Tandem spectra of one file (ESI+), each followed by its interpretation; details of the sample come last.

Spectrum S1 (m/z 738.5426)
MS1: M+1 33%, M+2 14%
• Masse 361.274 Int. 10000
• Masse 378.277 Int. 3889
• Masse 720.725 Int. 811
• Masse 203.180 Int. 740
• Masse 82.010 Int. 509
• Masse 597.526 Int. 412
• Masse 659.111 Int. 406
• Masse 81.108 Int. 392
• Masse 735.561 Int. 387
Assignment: C42H77NO7P+; most likely C42H76NO7P as [M+H]+. No structure assigned. Retention time: 10.2 min. Energy setting: 23.

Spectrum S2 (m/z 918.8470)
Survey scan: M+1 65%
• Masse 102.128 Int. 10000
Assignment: Ion formula C58H112NO6+; adduct and structure open. Retention time: 11.6 min. Energy setting: 23.

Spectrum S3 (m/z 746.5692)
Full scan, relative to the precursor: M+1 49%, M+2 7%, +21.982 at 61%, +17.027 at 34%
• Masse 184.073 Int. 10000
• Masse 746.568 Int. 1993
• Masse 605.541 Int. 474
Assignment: C41H81NO8P+; most likely C41H80NO8P as [M+H]+. No structure assigned. Class: Glycerophospholipids. Retention time: 7.6 min. Energy setting: 23.

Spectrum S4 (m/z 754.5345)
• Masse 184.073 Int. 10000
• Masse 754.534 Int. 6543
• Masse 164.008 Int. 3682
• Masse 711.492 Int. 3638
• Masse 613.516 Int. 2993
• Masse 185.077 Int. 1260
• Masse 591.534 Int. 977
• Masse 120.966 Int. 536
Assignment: Ion formula C40H78NNaO8P+; adduct and structure open. Retention time: 7.7 min. Energy setting: 23.

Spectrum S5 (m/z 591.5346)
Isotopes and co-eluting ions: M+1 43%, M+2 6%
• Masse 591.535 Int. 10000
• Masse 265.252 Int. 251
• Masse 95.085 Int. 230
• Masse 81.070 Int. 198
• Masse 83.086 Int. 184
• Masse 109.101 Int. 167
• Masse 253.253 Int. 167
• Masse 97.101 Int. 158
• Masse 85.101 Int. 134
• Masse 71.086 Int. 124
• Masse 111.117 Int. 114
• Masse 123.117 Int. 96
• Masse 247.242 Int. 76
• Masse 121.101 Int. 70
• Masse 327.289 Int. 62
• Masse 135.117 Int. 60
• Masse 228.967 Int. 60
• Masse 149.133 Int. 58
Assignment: C38H71O4+; most likely C38H72O5 as [M+H-H2O]+. No structure assigned. Class: Glycerolipids. Retention time: 8.8 min. Energy setting: 23.

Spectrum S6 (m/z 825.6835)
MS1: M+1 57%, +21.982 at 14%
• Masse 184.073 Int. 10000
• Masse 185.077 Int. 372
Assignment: Ion formula C48H94N2O6P+; adduct and structure open. Retention time: 8.3 min. Energy setting: 23.

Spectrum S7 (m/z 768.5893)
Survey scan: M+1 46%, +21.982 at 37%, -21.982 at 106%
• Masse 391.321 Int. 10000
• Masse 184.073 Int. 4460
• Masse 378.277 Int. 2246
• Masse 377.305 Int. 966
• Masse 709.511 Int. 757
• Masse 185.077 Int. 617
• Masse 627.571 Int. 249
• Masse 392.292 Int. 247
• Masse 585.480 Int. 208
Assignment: Ion formula C44H83NO7P+; adduct and structure open. Class: Glycerophospholipids. Retention time: 8.3 min. Energy setting: 23.

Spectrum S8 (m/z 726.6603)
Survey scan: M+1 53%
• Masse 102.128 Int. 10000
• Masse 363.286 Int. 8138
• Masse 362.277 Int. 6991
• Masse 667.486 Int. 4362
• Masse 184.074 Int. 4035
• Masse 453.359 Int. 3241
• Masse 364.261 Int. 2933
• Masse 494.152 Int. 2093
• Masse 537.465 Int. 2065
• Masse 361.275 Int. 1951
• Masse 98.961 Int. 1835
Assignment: Unassigned. Retention time: 8.6 min. Energy setting: 23.

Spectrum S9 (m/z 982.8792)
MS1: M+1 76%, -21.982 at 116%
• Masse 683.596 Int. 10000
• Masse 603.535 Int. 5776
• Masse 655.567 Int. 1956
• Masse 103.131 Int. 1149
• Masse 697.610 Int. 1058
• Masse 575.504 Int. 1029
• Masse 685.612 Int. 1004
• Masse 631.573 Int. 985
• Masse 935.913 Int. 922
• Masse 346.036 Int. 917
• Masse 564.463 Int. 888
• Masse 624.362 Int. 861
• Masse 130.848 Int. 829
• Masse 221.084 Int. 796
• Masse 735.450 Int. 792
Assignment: C63H116NO6+; most likely C63H112O6 as [M+NH4]+. No structure assigned. Retention time: 13.0 min. Energy setting: 23.

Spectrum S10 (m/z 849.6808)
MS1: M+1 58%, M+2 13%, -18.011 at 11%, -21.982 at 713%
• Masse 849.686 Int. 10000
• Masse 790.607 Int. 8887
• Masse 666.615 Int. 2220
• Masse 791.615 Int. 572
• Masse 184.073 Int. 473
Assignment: [M+Na]+ of SM 43:2;O2, C48H95N2O6P. Retention time: 8.6 min. Energy setting: 23.

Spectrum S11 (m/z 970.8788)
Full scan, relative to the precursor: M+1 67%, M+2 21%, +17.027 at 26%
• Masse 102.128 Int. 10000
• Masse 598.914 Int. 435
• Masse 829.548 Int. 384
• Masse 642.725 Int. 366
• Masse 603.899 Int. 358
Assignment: Ion formula C62H116NO6+; adduct and structure open. Class: Glycerolipids. Retention time: 12.0 min. Energy setting: 23.

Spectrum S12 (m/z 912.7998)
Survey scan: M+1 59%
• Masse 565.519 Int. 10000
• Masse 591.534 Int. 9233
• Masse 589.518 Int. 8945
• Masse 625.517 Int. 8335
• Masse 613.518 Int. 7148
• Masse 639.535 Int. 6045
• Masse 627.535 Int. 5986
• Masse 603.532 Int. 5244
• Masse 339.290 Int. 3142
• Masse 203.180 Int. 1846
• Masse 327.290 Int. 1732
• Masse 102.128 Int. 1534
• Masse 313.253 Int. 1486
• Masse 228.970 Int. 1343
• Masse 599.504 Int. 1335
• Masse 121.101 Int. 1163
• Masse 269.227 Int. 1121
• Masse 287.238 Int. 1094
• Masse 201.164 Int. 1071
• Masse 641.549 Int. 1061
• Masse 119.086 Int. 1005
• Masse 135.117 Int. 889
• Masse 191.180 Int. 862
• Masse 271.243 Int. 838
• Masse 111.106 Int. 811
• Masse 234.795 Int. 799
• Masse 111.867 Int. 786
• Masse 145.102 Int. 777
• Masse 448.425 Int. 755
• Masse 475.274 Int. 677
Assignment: Ion formula C58H106NO6+; adduct and structure open. Retention time: 12.2 min. Energy setting: 23.

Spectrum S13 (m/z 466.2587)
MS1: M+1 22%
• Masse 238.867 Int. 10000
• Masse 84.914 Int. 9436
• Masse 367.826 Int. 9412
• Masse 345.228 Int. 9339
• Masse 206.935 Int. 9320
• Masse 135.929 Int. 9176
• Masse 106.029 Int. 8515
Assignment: Not annotated. Retention time: 10.8 min. Energy setting: 23.

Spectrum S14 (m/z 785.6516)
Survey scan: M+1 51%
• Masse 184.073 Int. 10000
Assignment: [M+H]+ of SM 40:2;O2, C45H89N2O6P. Retention time: 7.9 min. Energy setting: 23.

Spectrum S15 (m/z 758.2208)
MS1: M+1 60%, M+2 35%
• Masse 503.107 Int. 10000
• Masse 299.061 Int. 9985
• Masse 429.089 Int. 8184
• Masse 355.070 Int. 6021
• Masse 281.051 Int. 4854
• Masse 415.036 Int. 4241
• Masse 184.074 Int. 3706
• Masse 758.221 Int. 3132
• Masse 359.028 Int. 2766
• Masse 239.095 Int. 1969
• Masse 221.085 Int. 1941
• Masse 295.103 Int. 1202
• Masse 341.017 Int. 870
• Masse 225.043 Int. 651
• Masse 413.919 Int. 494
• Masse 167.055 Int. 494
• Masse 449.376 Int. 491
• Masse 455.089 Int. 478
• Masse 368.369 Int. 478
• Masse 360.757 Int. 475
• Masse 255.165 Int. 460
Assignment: Unassigned. Retention time: 10.8 min. Energy setting: 23.

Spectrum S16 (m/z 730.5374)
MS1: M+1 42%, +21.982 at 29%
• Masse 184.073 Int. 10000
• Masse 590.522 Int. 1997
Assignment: [M+H]+ of PC 32:2, C40H76NO8P. Retention time: 7.3 min. Energy setting: 23.

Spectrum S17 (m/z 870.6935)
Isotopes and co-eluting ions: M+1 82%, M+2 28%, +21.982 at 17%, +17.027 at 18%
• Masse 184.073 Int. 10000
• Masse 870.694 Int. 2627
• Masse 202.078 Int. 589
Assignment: Level 3: PC 42:2 | C50H96NO8P | [M+H]+. Sum composition; the individual chains are not resolved. Retention time: 9.2 min. Energy setting: 23.

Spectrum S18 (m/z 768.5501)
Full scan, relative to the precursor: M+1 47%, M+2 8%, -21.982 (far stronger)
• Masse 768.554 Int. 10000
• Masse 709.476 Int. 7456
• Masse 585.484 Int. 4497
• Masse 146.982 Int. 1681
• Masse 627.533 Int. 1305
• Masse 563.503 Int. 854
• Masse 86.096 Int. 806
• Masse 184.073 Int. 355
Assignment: [M+Na]+ of PC 33:1, C41H80NO8P. Retention time: 7.4 min. Energy setting: 23.

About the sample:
Organism or sample type: Homo sapiens
Mass spectrometer: Thermo Orbitrap Exploris 240
Preparation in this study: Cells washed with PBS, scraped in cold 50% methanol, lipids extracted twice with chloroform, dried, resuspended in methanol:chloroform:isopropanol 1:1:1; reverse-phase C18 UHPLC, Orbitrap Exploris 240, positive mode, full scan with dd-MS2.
Run details: treatment: mock infection; strain: HFF-hTERT fibroblasts; time: 48 hours post infection; material: cultured fibroblast cells; infection status: Uninfected
Title: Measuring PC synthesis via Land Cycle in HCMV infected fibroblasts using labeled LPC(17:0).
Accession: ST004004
